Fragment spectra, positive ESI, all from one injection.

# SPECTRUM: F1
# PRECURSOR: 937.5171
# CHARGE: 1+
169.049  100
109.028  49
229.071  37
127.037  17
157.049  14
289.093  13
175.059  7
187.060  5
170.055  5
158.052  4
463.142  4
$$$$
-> The ion is C49H77O17+. Likely class: Prenol lipids. Confidence 0.99. RT = 6.5 min.
Annotated peaks: 187.060 C8H11O5+; 169.049 C8H9O4+; 157.049 C7H9O4+; 109.028 C6H5O2+

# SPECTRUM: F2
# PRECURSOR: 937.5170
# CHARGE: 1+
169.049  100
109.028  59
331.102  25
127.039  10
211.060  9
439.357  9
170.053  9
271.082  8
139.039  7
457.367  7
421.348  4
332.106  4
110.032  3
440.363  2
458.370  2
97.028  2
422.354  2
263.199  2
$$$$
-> The ion is C49H77O17+. Likely class: Prenol lipids. Confidence 0.94. RT = 6.7 min.
Annotated peaks: 457.367 C30H49O3+; 439.357 C30H47O2+; 331.102 C14H19O9+; 271.082 C12H15O7+; 211.060 C10H11O5+; 169.049 C8H9O4+; 139.039 C7H7O3+; 127.039 C6H7O3+; 109.028 C6H5O2+

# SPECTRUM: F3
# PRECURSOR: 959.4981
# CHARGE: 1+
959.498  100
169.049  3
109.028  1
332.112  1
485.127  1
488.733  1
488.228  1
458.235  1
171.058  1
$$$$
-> C49H76NaO17+; most likely C49H76O17 as [M+Na]+. No structure assigned. This ion alone may not settle the call. Confidence 0.91. RT = 6.7 min.
Annotated peaks: 959.498 C49H76NaO17+ (precursor); 169.049 C8H9O4+; 109.028 C6H5O2+

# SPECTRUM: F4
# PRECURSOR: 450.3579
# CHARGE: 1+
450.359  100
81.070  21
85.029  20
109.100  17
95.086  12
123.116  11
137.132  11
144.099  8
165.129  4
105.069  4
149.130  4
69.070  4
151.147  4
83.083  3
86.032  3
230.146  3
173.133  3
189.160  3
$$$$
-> The ion is C27H48NO4+. Likely class: Prenol lipids. Confidence 1.00. RT = 6.7 min.
Annotated peaks: 450.359 C27H48NO4+ (precursor); 173.133 C13H17+; 151.147 C11H19+; 137.132 C10H17+; 123.116 C9H15+; 109.100 C8H13+; 105.069 C8H9+; 95.086 C7H11+; 85.029 C4H5O2+; 81.070 C6H9+; 69.070 C5H9+

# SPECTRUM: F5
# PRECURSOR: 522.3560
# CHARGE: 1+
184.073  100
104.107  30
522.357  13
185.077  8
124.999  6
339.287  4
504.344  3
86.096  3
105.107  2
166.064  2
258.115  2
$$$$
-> lysophosphatidylcholine; LPC 18:1; C26H52NO7P; [M+H]+. RT = 6.8 min.
Annotated peaks: 522.357 C26H53NO7P+ (precursor); 184.073 C5H15NO4P+; 124.999 C2H6O4P+; 104.107 C5H14NO+

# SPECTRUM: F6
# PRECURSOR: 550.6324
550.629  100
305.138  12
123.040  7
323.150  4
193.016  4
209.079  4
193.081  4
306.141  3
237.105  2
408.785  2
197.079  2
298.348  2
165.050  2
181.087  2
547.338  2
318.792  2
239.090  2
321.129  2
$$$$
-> Unknown. RT = 10.8 min

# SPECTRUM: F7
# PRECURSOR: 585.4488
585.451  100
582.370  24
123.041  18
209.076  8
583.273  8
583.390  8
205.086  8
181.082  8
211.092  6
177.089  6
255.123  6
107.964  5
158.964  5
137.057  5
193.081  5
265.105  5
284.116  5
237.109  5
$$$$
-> No confident match or formula. RT = 11.1 min

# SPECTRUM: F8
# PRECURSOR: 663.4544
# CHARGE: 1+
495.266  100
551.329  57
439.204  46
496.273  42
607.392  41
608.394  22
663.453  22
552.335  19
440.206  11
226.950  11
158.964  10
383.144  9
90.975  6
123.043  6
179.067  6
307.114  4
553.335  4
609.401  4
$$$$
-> Neutral formula C42H63O4P ([M+H]+); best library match Tris(2,4-di-tert-butylphenyl)phosphate, SMILES CC(C)(C)c1ccc(OP(=O)(Oc2ccc(C(C)(C)C)cc2C(C)(C)C)Oc2ccc(C(C)(C)C)cc2C(C)(C)C)c(C(C)(C)C)c1. RT = 11.3 min.
Annotated peaks: 663.453 C42H64O4P+ (precursor); 607.392 C38H56O4P+ loss of C4H8; 552.335 C34H49O4P+•; 551.329 C34H48O4P+ loss of C8H16; 495.266 C30H40O4P+ loss of C12H24

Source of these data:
Source: Acinonyx jubatus
Instrument: maXis
Study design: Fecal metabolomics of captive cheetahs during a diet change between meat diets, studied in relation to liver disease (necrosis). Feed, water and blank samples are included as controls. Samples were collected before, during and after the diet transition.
Treatment: diet change to new meat diet
Health: healthy
Method: C18 positive ESI maXis
Material: feces
Time: DAY 18
Dataset: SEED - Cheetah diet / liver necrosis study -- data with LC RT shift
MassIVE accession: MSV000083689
